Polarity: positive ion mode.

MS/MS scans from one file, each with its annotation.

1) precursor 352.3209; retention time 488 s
[55.054, 5] [C4H7+];[68.049, 6] [C4H6N+];[69.033, 9] [C4H5O+];[71.049, 10] [C4H7O+];[86.060, 5] [C4H8NO+];[110.060, 5] [C6H8NO+];[254.284, 5] [C17H36N+];[266.284, 6] [C18H36N+];[352.321, 100] [C22H42NO2+ (precursor)].
Tentative composition C22H42NO2+. (p = 0.87).
Possible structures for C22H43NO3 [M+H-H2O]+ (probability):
- N-Stearoyl GABA, CCCCCCCCCCCCCCCCCC(=O)NCCCC(=O)O (0.10)
- none of these (0.90)

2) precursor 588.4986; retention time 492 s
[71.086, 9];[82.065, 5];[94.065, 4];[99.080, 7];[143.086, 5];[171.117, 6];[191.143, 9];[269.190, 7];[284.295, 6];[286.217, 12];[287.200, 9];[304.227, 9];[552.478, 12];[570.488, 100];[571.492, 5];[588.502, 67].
Not annotated.

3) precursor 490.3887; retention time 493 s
[67.054, 54] [C5H7+];[69.070, 47] [C5H9+];[81.070, 87] [C6H9+];[93.070, 67] [C7H9+];[95.085, 57] [C7H11+];[105.070, 52] [C8H9+];[107.086, 85] [C8H11+];[109.101, 72] [C8H13+];[119.085, 45] [C9H11+];[125.096, 71] [C8H13O+];[143.107, 100] [C8H15O2+];[490.384, 41] [C30H52NO4+ (precursor)].
Ion formula C30H52NO4+; adduct and structure open. Likely class: Prenol lipids. (p = 0.99)

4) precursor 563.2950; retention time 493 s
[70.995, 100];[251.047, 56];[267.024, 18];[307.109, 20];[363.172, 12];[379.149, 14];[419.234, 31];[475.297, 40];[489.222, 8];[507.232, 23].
Unknown.

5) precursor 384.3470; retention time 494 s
[57.070, 49] [C4H9+];[60.044, 15] [C2H6NO+];[71.086, 24] [C5H11+];[72.044, 25] [C3H6NO+];[81.070, 15] [C6H9+];[85.101, 14] [C6H13+];[90.055, 100] [C3H8NO2+];[95.085, 19] [C7H11+];[384.347, 54] [C23H46NO3+ (precursor)].
Likely formula C23H45NO3 ([M+H]+, ion C23H46NO3+). Likely class: Carboxylic acids and derivatives. (p = 0.95)

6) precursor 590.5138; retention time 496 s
[67.054, 13] [C5H7+];[69.070, 7] [C5H9+];[71.086, 33] [C5H11+];[79.054, 9] [C6H7+];[81.070, 14] [C6H9+];[82.065, 64] [C5H8N+];[91.054, 11] [C7H7+];[93.070, 10] [C7H9+];[94.065, 21] [C6H8N+];[95.085, 11] [C7H11+];[96.081, 7] [C6H10N+];[99.080, 14] [C6H11O+];[105.070, 12] [C8H9+];[108.081, 10] [C7H10N+];[112.076, 8] [C6H10NO+];[121.065, 11] [C8H9O+];[122.068, 7];[131.086, 9] [C10H11+];[145.101, 16] [C11H13+];[157.101, 16] [C12H13+];[174.128, 69] [C12H16N+];[270.222, 8] [C19H28N+];[271.205, 16] [C19H27O+];[284.295, 17] [C18H38NO+];[288.232, 38] [C19H30NO+];[306.243, 9] [C19H32NO2+];[380.352, 8] [C24H46NO2+];[440.387, 10];[554.492, 19] [C37H64NO2+];[572.503, 100] [C37H66NO3+].
Ion formula C37H68NO4+; adduct and structure open. (p = 0.92)

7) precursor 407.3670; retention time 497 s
[67.054, 17] [C5H7+];[69.070, 36] [C5H9+];[81.070, 50] [C6H9+];[93.070, 21] [C7H9+];[95.085, 40] [C7H11+];[105.070, 16] [C8H9+];[107.085, 23] [C8H11+];[109.101, 31] [C8H13+];[119.086, 21] [C9H11+];[121.101, 20] [C9H13+];[133.101, 17] [C10H13+];[135.117, 15] [C10H15+];[159.117, 18] [C12H15+];[407.367, 100] [C30H47+ (precursor)].
Ion formula C30H47+; adduct and structure open. (p = 0.91)

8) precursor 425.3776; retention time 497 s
[55.054, 23] [C4H7+];[67.054, 32] [C5H7+];[69.070, 59] [C5H9+];[79.054, 14] [C6H7+];[81.070, 90] [C6H9+];[83.085, 20] [C6H11+];[93.070, 46] [C7H9+];[95.085, 97] [C7H11+];[105.070, 26] [C8H9+];[107.085, 55] [C8H11+];[109.101, 67] [C8H13+];[111.117, 16] [C8H15+];[119.086, 28] [C9H11+];[121.101, 46] [C9H13+];[123.117, 30] [C9H15+];[133.101, 26] [C10H13+];[135.117, 34] [C10H15+];[137.132, 15] [C10H17+];[147.117, 24] [C11H15+];[149.133, 21] [C11H17+];[159.117, 14] [C12H15+];[161.132, 17] [C12H17+];[163.148, 15] [C12H19+];[407.368, 25] [C30H47+];[425.378, 100] [C30H49O+ (precursor)].
Ion formula C30H49O+; adduct and structure open. (p = 1.00)

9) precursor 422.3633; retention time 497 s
[60.044, 58] [C2H6NO+];[83.049, 23] [C5H7O+];[110.060, 20] [C6H8NO+];[111.044, 61] [C6H7O2+];[312.326, 44] [C20H42NO+];[422.362, 100] [C26H48NO3+ (precursor)].
Ion formula C26H48NO3+; adduct and structure open. Possibly formed in the source. (p = 0.97)

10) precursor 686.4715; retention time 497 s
[120.966, 11];[164.008, 18] [C2H8NNaO4P+];[643.430, 11] [C33H65NaO8P+];[686.472, 100] [C35H70NNaO8P+ (precursor)].
Likely formula C35H70NO8P ([M+Na]+, ion C35H70NNaO8P+). Likely class: Glycerophospholipids. (p = 0.99)

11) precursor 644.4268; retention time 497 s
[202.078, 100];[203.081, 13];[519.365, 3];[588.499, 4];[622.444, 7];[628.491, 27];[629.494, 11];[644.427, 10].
[M+Na]+ of PC 24:0, C32H64NO8P. Another ion of the same compound would help confirm this. (p = 0.90)

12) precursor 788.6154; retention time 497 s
[86.096, 34] [C5H12N+];[125.000, 27] [C2H6O4P+];[184.073, 100] [C5H15NO4P+];[788.614, 12] [C44H87NO8P+ (precursor)].
[M+H]+ of PC 36:1, C44H86NO8P. (p = 0.96)

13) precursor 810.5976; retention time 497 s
[465.370, 8] [C25H54O5P+];[622.444, 25] [C32H65NO8P+];[623.447, 9];[628.491, 100];[629.494, 41];[644.427, 36];[645.430, 13];[718.501, 3];[740.483, 4];[788.615, 7];[789.619, 3];[810.598, 6] [C44H86NNaO8P+ (precursor)].
[M+Na]+ of PC 36:1, C44H86NO8P. Another ion of the same compound would help confirm this. (p = 0.90)

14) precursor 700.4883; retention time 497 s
[81.070, 1];[83.085, 1];[85.101, 2];[86.096, 9] [C5H12N+];[95.085, 3];[109.101, 2];[146.982, 20] [C2H5NaO4P+];[495.440, 4] [C31H59O4+];[517.422, 10] [C31H58NaO4+];[641.415, 24] [C33H63NaO8P+];[642.417, 2];[700.488, 100] [C36H72NNaO8P+ (precursor)].
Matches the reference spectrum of PC 28:0: C36H72NO8P, ion [M+Na]+. Only the total of carbons and double bonds is known. Compound class: phosphatidylcholine.

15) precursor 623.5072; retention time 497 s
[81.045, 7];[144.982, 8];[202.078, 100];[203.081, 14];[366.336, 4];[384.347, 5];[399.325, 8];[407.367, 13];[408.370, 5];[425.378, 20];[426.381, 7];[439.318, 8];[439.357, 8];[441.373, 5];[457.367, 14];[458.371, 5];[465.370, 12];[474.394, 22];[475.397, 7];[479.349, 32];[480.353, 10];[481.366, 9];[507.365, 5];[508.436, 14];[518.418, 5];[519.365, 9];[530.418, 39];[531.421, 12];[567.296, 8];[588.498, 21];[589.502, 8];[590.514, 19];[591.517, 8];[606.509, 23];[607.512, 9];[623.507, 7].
No annotation.

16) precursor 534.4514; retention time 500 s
[67.054, 16] [C5H7+];[81.070, 18] [C6H9+];[82.065, 57] [C5H8N+];[94.065, 25] [C6H8N+];[95.085, 16] [C7H11+];[105.070, 16] [C8H9+];[121.089, 19] [C8H11N+•];[131.086, 19] [C10H11+];[159.117, 18] [C12H15+];[204.138, 61] [C13H18NO+];[516.441, 100] [C33H58NO3+].
Tentative composition C33H60NO4+. (p = 0.70)

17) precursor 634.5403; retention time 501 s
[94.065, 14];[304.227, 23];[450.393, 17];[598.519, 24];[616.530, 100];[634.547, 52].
No annotation.

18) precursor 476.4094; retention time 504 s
[81.070, 100] [C6H9+];[95.085, 58] [C7H11+];[109.101, 53] [C8H13+].
Ion formula C30H54NO3+; adduct and structure open. (p = 0.97)
